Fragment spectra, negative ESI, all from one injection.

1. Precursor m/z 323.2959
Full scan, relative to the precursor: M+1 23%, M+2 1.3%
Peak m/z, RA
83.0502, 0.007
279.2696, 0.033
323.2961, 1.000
Likely formula C21H40O2 ([M-H]-, ion C21H39O2-). Estimated probability 0.98. Retention 0.7 min. CE 77.
Peak formulas, by exact mass: 83.0502 C5H7O-; 279.2696 C19H35O- (C2H4O lost); 323.2961 C21H39O2- (precursor)

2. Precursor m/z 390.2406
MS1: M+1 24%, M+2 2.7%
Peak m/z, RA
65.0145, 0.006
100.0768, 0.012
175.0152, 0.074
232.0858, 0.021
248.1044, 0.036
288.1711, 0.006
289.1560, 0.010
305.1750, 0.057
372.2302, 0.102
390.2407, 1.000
Likely formula C21H33N3O4 ([M-H]-, ion C21H32N3O4-). Estimated probability 0.91. Retention 0.7 min. CE 77.
Chance of each structure for C21H33N3O4 [M-H]-: CC(C)(C)C(=O)Nc1cc(NC(=O)C(C)(C)C)c(O)c(NC(=O)C(C)(C)C)c1 (in silico) 14%; CC(C)(C)NC(=O)c1cc(NC(=O)C(C)(C)C)c(O)c(NC(=O)C(C)(C)C)c1 6%; CC(C)(C)NC(=O)c1cc(NC(=O)C(C)(C)C)cc(NC(=O)C(C)(C)C)c1O 3%; not listed 77%
Peak formulas, by exact mass: 65.0145 C3HN2-; 100.0768 C5H10NO-; 232.0858 C12H12N2O3-•; 248.1044 C12H14N3O3- (C9H18O lost); 288.1711 C16H22N3O2- (C5H10O2 lost); 289.1560 C16H21N2O3- (C5H11NO lost); 372.2302 C21H30N3O3- (H2O lost); 390.2407 C21H32N3O4- (precursor)

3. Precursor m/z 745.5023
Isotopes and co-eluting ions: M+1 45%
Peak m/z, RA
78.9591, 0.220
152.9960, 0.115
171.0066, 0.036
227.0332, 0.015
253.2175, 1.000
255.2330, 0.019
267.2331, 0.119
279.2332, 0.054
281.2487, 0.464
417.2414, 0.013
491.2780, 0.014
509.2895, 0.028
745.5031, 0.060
phosphatidylglycerol (or its isomer BMP); PG 16:1_18:1; C40H75O10P; [M-H]-. Retention 0.9 min. CE 77.
Peak formulas, by exact mass: 78.9591 O3P-; 152.9960 C3H6O5P-; 253.2175 C16H29O2-; 267.2331 C17H31O2-; 279.2332 C18H31O2-; 281.2487 C18H33O2-; 745.5031 C40H74O10P- (precursor)

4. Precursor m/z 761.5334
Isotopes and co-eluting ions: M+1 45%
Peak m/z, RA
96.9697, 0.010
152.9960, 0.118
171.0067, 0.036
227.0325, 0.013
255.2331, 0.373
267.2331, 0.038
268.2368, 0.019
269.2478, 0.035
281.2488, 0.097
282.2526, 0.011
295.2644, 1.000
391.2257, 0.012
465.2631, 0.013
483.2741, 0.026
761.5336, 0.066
Fragments are those of a phosphatidylglycerol (or its isomer BMP). Mass fits PG 16:0_19:1, C41H79O10P, as [M-H]-. Double-bond positions are not determined. Retention 0.9 min. CE 77.
Peak formulas, by exact mass: 152.9960 C3H6O5P-; 255.2331 C16H31O2-; 281.2488 C18H33O2-; 295.2644 C19H35O2-; 761.5336 C41H78O10P- (precursor)

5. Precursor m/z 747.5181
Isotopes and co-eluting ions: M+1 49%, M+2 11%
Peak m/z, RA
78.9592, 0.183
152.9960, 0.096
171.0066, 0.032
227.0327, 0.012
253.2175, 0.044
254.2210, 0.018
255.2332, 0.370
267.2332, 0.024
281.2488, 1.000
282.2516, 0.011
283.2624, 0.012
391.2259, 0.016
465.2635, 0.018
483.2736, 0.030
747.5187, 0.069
Lipid: PG 16:0_18:1 (C40H77O10P, [M-H]-). Retention 0.9 min. CE 77.
Peak formulas, by exact mass: 78.9592 O3P-; 152.9960 C3H6O5P-; 253.2175 C16H29O2-; 255.2332 C16H31O2-; 281.2488 C18H33O2-; 747.5187 C40H76O10P- (precursor)

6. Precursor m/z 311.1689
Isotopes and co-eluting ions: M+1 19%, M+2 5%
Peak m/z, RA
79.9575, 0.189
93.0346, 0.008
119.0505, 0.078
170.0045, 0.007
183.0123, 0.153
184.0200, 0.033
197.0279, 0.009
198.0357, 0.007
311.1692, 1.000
Likely formula C17H28O3S ([M-H]-, ion C17H27O3S-). Class: Benzene and substituted derivatives. Estimated probability 1.00. Retention 0.8 min. CE 77.
Chance of each structure for C17H28O3S [M-H]-: 4-undecan-3-ylbenzenesulfonic acid, CCCCCCCCC(CC)c1ccc(S(=O)(=O)O)cc1 14%; 4-undecan-2-ylbenzenesulfonic acid, CCCCCCCCCC(C)c1ccc(S(=O)(=O)O)cc1 8%; not listed 78%
Peak formulas, by exact mass: 93.0346 C6H5O-; 119.0505 C8H7O- (C9H20O2S lost); 183.0123 C8H7O3S- (C9H20 lost); 184.0200 C8H8O3S-•; 197.0279 C9H9O3S- (C8H18 lost); 311.1692 C17H27O3S- (precursor)

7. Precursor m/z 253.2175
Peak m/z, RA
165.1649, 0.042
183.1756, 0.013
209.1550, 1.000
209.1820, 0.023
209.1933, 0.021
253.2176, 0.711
Ion formula C16H29O2-; adduct and structure open. May be an in-source fragment. Estimated probability 1.00. Retention 0.9 min. CE 77.
Peak formulas, by exact mass: 165.1649 C12H21- (C4H8O2 lost); 209.1550 C13H21O2- (C3H8 lost); 253.2176 C16H29O2- (precursor)

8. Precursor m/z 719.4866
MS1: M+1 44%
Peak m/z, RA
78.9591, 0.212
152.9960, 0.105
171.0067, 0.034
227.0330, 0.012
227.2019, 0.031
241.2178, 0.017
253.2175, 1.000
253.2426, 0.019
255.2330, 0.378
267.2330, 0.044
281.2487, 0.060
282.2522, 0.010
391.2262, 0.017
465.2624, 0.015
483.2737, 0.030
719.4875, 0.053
phosphatidylglycerol (or its isomer BMP); PG 16:0_16:1; C38H73O10P; [M-H]-. Double-bond positions are not determined. Retention 0.9 min. CE 77.
Peak formulas, by exact mass: 78.9591 O3P-; 152.9960 C3H6O5P-; 253.2175 C16H29O2-; 255.2330 C16H31O2-; 267.2330 C17H31O2-; 281.2487 C18H33O2-; 719.4875 C38H72O10P- (precursor)

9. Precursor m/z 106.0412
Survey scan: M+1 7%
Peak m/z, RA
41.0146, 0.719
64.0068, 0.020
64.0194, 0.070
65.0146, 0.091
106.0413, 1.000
Likely formula C5H5N3 ([M-H]-, ion C5H4N3-). Estimated probability 0.90. Retention 0.7 min. CE 77.
Chance of each structure for C5H5N3 [M-H]-: 5-ethynyl-1H-imidazol-2-amine, C#Cc1cnc(N)[nH]1 11%; CC(CC#N)=NC#N (in silico) 4%; not listed 85%
Peak formulas, by exact mass: 64.0194 C4H2N- (CH2N2 lost); 65.0146 C3HN2- (C2H3N lost); 106.0413 C5H4N3- (precursor)

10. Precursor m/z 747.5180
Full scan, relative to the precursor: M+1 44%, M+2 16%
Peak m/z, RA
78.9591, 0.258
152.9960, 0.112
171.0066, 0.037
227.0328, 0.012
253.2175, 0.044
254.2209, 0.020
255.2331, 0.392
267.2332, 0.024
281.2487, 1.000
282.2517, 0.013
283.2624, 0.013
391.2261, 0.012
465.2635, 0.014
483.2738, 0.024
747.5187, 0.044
Lipid: PG 16:0_18:1 (C40H77O10P, [M-H]-). Retention 0.8 min. CE 77.
Peak formulas, by exact mass: 78.9591 O3P-; 152.9960 C3H6O5P-; 253.2175 C16H29O2-; 255.2331 C16H31O2-; 281.2487 C18H33O2-; 747.5187 C40H76O10P- (precursor)

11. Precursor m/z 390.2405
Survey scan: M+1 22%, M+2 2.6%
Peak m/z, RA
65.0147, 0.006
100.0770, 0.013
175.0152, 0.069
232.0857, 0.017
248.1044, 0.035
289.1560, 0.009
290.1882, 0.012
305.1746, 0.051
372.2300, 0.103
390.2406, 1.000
Likely formula C21H33N3O4 ([M-H]-, ion C21H32N3O4-). Estimated probability 0.91. Retention 0.8 min. CE 77.
Chance of each structure for C21H33N3O4 [M-H]-: CC(C)(C)C(=O)Nc1cc(NC(=O)C(C)(C)C)c(O)c(NC(=O)C(C)(C)C)c1 (in silico) 14%; CC(C)(C)NC(=O)c1cc(NC(=O)C(C)(C)C)c(O)c(NC(=O)C(C)(C)C)c1 6%; CC(C)(C)NC(=O)c1cc(NC(=O)C(C)(C)C)cc(NC(=O)C(C)(C)C)c1O 3%; not listed 77%
Peak formulas, by exact mass: 65.0147 C3HN2-; 100.0770 C5H10NO-; 232.0857 C12H12N2O3-•; 248.1044 C12H14N3O3- (C9H18O lost); 289.1560 C16H21N2O3- (C5H11NO lost); 290.1882 C16H24N3O2- (C5H8O2 lost); 305.1746 C16H23N3O3-•; 372.2300 C21H30N3O3- (H2O lost); 390.2406 C21H32N3O4- (precursor)

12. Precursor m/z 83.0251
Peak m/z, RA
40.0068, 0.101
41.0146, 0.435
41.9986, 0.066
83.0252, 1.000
Likely formula C3H4N2O ([M-H]-, ion C3H3N2O-). Estimated probability 0.98. Retention 0.7 min. CE 77.
Chance of each structure for C3H4N2O [M-H]-: N-cyanoacetamide, CC(=O)NC#N 20%; not listed 80%
Peak formulas, by exact mass: 41.9986 CNO- (C2H3N lost); 83.0252 C3H3N2O- (precursor)

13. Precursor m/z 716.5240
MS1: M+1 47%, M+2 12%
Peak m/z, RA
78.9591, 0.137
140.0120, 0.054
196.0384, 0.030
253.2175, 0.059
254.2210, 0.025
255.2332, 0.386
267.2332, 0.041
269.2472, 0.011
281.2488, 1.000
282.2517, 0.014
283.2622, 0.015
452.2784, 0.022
[M-H]- of PE 16:0_18:1, C39H76NO8P (rule-based lipid annotation). Retention 0.9 min. CE 77.
Peak formulas, by exact mass: 78.9591 O3P-; 140.0120 C2H7NO4P-; 253.2175 C16H29O2-; 255.2332 C16H31O2-; 267.2332 C17H31O2-; 281.2488 C18H33O2-

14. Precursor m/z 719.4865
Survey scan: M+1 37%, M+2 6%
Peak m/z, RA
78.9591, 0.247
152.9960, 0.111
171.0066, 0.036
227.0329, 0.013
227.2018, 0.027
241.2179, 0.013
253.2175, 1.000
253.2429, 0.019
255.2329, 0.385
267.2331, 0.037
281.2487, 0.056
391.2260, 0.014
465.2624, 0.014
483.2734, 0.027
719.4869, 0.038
[M-H]- of PG 16:0_16:1, C38H73O10P (rule-based lipid annotation). Retention 0.8 min. CE 77.
Peak formulas, by exact mass: 78.9591 O3P-; 152.9960 C3H6O5P-; 253.2175 C16H29O2-; 255.2329 C16H31O2-; 281.2487 C18H33O2-; 719.4869 C38H72O10P- (precursor)

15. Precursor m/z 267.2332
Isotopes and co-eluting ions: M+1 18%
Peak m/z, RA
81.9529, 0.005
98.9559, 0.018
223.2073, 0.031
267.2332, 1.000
Ion formula C17H31O2-; adduct and structure open. Class: Fatty Acyls. May be an in-source fragment. Estimated probability 0.97. Retention 0.7 min. CE 77.
Peak formulas, by exact mass: 223.2073 C15H27O- (C2H4O lost); 267.2332 C17H31O2- (precursor)

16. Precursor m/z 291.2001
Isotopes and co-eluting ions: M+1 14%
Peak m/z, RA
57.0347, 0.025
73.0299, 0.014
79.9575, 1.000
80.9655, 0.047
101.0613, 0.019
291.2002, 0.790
Likely formula C15H32O3S ([M-H]-, ion C15H31O3S-). Class: Organic sulfonic acids and derivatives. Estimated probability 0.98. Retention 0.9 min. CE 77.
Chance of each structure for C15H32O3S [M-H]-: pentadecane-1-sulfonic acid, CCCCCCCCCCCCCCCS(=O)(=O)O 30%; not listed 70%
Peak formulas, by exact mass: 80.9655 HO3S-; 291.2002 C15H31O3S- (precursor)

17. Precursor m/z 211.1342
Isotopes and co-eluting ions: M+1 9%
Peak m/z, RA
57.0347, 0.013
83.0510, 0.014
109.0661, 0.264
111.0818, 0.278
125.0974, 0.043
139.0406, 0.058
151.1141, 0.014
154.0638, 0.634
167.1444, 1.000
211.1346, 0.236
Likely formula C12H20O3 ([M-H]-, ion C12H19O3-). Estimated probability 0.99. Retention 0.8 min. CE 77.
Chance of each structure for C12H20O3 [M-H]-: 2-tert-butyl-5,5-dimethyl-4-oxohex-2-enoic acid, CC(C)(C)C(=O)C=C(C(=O)O)C(C)(C)C 6%; 3,3-bis(2-methylpropyl)oxolane-2,5-dione, CC(C)CC1(CC(C)C)CC(=O)OC1=O 6%; 3,5-ditert-butyl-5-hydroxyfuran-2-one, CC(C)(C)C1=CC(O)(C(C)(C)C)OC1=O 6%; 3,4-ditert-butyloxolane-2,5-dione, CC(C)(C)C1C(=O)OC(=O)C1C(C)(C)C 3%; not listed 79%
Peak formulas, by exact mass: 109.0661 C7H9O- (C5H10O2 lost); 111.0818 C7H11O- (C5H8O2 lost); 125.0974 C8H13O- (C4H6O2 lost); 139.0406 C7H7O3- (C5H12 lost); 154.0638 C8H10O3-•; 167.1444 C11H19O- (CO2 lost); 211.1346 C12H19O3- (precursor)

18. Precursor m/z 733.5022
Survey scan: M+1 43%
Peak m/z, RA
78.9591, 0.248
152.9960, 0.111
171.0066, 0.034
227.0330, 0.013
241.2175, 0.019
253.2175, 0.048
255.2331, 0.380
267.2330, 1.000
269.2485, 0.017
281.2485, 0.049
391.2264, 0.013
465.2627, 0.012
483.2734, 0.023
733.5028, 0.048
Lipid: PG 16:0_17:1 (C39H75O10P, [M-H]-). Retention 0.8 min. CE 77.
Peak formulas, by exact mass: 78.9591 O3P-; 152.9960 C3H6O5P-; 253.2175 C16H29O2-; 255.2331 C16H31O2-; 267.2330 C17H31O2-; 281.2485 C18H33O2-; 733.5028 C39H74O10P- (precursor)

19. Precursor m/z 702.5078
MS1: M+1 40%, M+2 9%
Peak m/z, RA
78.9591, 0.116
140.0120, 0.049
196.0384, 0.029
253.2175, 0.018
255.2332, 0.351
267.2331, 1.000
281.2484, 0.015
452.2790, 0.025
Head-group and chain ions give phosphatidylethanolamine: PE 16:0_17:1, C38H74NO8P, [M-H]-. Retention 0.9 min. CE 77.
Peak formulas, by exact mass: 78.9591 O3P-; 140.0120 C2H7NO4P-; 255.2332 C16H31O2-; 267.2331 C17H31O2-

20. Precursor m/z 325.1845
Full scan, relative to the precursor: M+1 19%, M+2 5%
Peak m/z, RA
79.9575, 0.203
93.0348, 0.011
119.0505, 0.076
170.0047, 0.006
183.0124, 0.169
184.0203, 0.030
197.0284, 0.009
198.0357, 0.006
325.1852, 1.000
Likely formula C18H30O3S ([M-H]-, ion C18H29O3S-). Class: Benzene and substituted derivatives. Estimated probability 0.99. Retention 0.8 min. CE 77.
Chance of each structure for C18H30O3S [M-H]-: 4-dodecan-3-ylbenzenesulfonic acid, CCCCCCCCCC(CC)c1ccc(S(=O)(=O)O)cc1 14%; 2-dodecan-3-ylbenzenesulfonic acid, CCCCCCCCCC(CC)c1ccccc1S(=O)(=O)O 5%; 4-dodecan-2-ylbenzenesulfonic acid, CCCCCCCCCCC(C)c1ccc(S(=O)(=O)O)cc1 5%; not listed 76%
Peak formulas, by exact mass: 93.0348 C6H5O-; 119.0505 C8H7O-; 183.0124 C8H7O3S- (C10H22 lost); 184.0203 C8H8O3S-•; 197.0284 C9H9O3S- (C9H20 lost); 325.1852 C18H29O3S- (precursor)

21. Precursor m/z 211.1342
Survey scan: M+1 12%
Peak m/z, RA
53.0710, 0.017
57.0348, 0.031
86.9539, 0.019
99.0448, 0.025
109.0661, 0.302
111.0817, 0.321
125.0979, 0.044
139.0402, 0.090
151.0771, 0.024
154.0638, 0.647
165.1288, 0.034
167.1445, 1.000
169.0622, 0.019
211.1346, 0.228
Likely formula C12H20O3 ([M-H]-, ion C12H19O3-). Estimated probability 0.99. Retention 0.8 min. CE 77.
Chance of each structure for C12H20O3 [M-H]-: 2-tert-butyl-5,5-dimethyl-4-oxohex-2-enoic acid, CC(C)(C)C(=O)C=C(C(=O)O)C(C)(C)C 6%; 3,3-bis(2-methylpropyl)oxolane-2,5-dione, CC(C)CC1(CC(C)C)CC(=O)OC1=O 6%; 3,5-ditert-butyl-5-hydroxyfuran-2-one, CC(C)(C)C1=CC(O)(C(C)(C)C)OC1=O 6%; 3,4-ditert-butyloxolane-2,5-dione, CC(C)(C)C1C(=O)OC(=O)C1C(C)(C)C 3%; not listed 79%
Peak formulas, by exact mass: 109.0661 C7H9O- (C5H10O2 lost); 111.0817 C7H11O- (C5H8O2 lost); 125.0979 C8H13O- (C4H6O2 lost); 139.0402 C7H7O3- (C5H12 lost); 154.0638 C8H10O3-•; 167.1445 C11H19O- (CO2 lost); 211.1346 C12H19O3- (precursor)

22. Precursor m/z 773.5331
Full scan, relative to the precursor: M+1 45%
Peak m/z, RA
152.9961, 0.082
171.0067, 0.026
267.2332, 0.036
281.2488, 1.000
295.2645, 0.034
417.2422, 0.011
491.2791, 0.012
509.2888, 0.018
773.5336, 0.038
Level 3: PG 18:1_18:1 | C42H79O10P | [M-H]-. Retention 0.9 min. CE 77.
Peak formulas, by exact mass: 152.9961 C3H6O5P-; 281.2488 C18H33O2-; 773.5336 C42H78O10P- (precursor)

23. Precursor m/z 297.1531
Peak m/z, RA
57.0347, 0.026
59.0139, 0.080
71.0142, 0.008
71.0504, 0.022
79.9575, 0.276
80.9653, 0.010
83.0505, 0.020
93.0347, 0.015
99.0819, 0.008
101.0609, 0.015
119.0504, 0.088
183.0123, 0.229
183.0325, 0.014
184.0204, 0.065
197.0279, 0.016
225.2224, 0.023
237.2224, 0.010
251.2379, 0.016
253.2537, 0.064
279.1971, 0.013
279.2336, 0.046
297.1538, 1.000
Likely formula C16H26O3S ([M-H]-, ion C16H25O3S-). Class: Benzene and substituted derivatives. Estimated probability 0.94. Retention 0.8 min. CE 77.
Chance of each structure for C16H26O3S [M-H]-: 4-decan-3-ylbenzenesulfonic acid, CCCCCCCC(CC)c1ccc(S(=O)(=O)O)cc1 25%; 4-decan-5-ylbenzenesulfonic acid, CCCCCC(CCCC)c1ccc(S(=O)(=O)O)cc1 13%; C10-LAS, CCCCCCC(CCC)c1ccc(S(=O)(=O)O)cc1 10%; 4-decan-2-ylbenzenesulfonic acid, CCCCCCCCC(C)c1ccc(S(=O)(=O)O)cc1 9%; not listed 43%
Peak formulas, by exact mass: 57.0347 C3H5O-; 59.0139 C2H3O2-; 71.0504 C4H7O-; 83.0505 C5H7O-; 93.0347 C6H5O-; 101.0609 C5H9O2- (C11H16OS lost); 119.0504 C8H7O- (C8H18O2S lost); 183.0123 C8H7O3S- (C8H18 lost); 184.0204 C8H8O3S-•; 197.0279 C9H9O3S- (C7H16 lost); 297.1538 C16H25O3S- (precursor)

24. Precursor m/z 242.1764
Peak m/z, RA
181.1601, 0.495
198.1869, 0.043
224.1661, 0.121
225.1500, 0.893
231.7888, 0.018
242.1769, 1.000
Likely formula C13H25NO3 ([M-H]-, ion C13H24NO3-). Class: Fatty Acyls. Estimated probability 1.00. Retention 0.8 min. CE 77.
Chance of each structure for C13H25NO3 [M-H]-: 13-amino-13-oxotridecanoic acid, NC(=O)CCCCCCCCCCCC(=O)O (in silico) 17%; not listed 83%
Peak formulas, by exact mass: 181.1601 C12H21O- (CH3NO2 lost); 198.1869 C12H24NO- (CO2 lost); 224.1661 C13H22NO2- (H2O lost); 225.1500 C13H21O3- (NH3 lost); 242.1769 C13H24NO3- (precursor)

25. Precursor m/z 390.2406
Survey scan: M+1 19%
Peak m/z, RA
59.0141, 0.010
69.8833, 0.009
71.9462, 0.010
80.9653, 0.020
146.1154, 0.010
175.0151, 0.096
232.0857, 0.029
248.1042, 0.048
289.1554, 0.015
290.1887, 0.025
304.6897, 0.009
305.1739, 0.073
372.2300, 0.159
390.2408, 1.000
Likely formula C21H33N3O4 ([M-H]-, ion C21H32N3O4-). Estimated probability 0.90. Retention 0.9 min. CE 77.
Chance of each structure for C21H33N3O4 [M-H]-: CC(C)(C)C(=O)Nc1cc(NC(=O)C(C)(C)C)c(O)c(NC(=O)C(C)(C)C)c1 (in silico) 14%; CC(C)(C)NC(=O)c1cc(NC(=O)C(C)(C)C)c(O)c(NC(=O)C(C)(C)C)c1 6%; CC(C)(C)NC(=O)c1cc(NC(=O)C(C)(C)C)cc(NC(=O)C(C)(C)C)c1O 3%; not listed 77%
Peak formulas, by exact mass: 59.0141 C2H3O2-; 232.0857 C12H12N2O3-•; 248.1042 C12H14N3O3- (C9H18O lost); 289.1554 C16H21N2O3- (C5H11NO lost); 305.1739 C16H23N3O3-•; 372.2300 C21H30N3O3- (H2O lost); 390.2408 C21H32N3O4- (precursor)

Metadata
Source: Escherichia coli
Instrument: Thermo Orbitrap Exploris 240
Dose: 4x MIC
Time: 4 h
Strain: clinical isolate
Material: bacterial cell pellet
Dataset: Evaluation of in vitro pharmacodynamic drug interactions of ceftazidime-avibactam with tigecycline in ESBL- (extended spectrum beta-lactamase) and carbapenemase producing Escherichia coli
